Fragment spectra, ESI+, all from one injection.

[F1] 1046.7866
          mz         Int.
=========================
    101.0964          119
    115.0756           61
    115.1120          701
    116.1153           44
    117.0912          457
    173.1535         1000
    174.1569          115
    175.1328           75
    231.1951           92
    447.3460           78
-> No confident match or formula. Elutes at 363 s.

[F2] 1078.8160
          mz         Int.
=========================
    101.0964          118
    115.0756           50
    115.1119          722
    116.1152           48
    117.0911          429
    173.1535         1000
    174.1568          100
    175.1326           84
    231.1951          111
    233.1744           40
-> No annotation. Elutes at 369 s.

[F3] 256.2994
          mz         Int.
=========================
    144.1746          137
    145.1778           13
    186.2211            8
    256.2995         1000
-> The ion is C17H38N+. Class: Organonitrogen compounds. (p = 1.00). Elutes at 419 s.
Assigned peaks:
144.1746 C9H22N+
186.2211 C12H28N+ loss of C5H10
256.2995 precursor

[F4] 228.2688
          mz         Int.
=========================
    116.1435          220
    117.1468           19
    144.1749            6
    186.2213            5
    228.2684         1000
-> The ion is C15H34N+. (p = 1.00). Elutes at 427 s.
Assigned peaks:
116.1435 C7H18N+
228.2684 precursor

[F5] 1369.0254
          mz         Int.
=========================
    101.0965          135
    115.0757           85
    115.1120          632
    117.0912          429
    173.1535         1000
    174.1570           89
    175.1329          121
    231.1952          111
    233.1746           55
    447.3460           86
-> No confident match or formula. Elutes at 431 s.

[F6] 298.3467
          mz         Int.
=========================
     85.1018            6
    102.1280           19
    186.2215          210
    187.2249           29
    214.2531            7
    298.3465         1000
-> The ion is C20H44N+. Class: Organonitrogen compounds. (p = 0.97). Elutes at 433 s.
Assigned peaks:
102.1280 C6H16N+
186.2215 C12H28N+
298.3465 precursor

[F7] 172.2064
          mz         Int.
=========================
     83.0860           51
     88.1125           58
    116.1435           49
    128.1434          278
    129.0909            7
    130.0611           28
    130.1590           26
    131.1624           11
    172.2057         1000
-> C11H26N+; most likely C11H25N as [M+H]+. No structure assigned. Class: Organonitrogen compounds. (p = 0.92). Elutes at 461 s.
Assigned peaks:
83.0860 C6H11+ loss of C5H15N
88.1125 C5H14N+ loss of C6H12
116.1435 C7H18N+ loss of C4H8
128.1434 C8H18N+ loss of C3H8
130.1590 C8H20N+ loss of C3H6
172.2057 precursor

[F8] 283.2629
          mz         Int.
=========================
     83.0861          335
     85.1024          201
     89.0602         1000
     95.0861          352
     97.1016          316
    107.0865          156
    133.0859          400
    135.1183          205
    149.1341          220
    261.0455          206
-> The ion is C18H35O2+. (p = 1.00). Elutes at 504 s.
Assigned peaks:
83.0861 C6H11+
85.1024 C6H13+
95.0861 C7H11+
97.1016 C7H13+
107.0865 C8H11+

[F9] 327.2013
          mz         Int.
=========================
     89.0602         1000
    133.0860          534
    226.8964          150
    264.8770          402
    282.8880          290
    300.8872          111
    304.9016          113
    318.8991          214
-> Best structure, with high confidence: heptaethylene glycol, OCCOCCOCCOCCOCCOCCOCCO (C14H30O8, [M+H]+). Class: Organooxygen compounds. (p = 0.92). Elutes at 510 s.
Structure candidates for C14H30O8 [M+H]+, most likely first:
heptaethylene glycol, OCCOCCOCCOCCOCCOCCOCCO: 0.92
not listed: 0.08
Assigned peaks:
89.0602 C4H9O2+ (piece *CCOCCO)

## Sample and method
Organism or sample type: Homo sapiens
Mass spectrometer: Q Exactive
Preparation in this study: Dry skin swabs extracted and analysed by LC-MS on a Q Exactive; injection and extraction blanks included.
Sample: material: skin swab, left hip (dry swab); clinical group: pre rupture; time: 2 days since placement
Title: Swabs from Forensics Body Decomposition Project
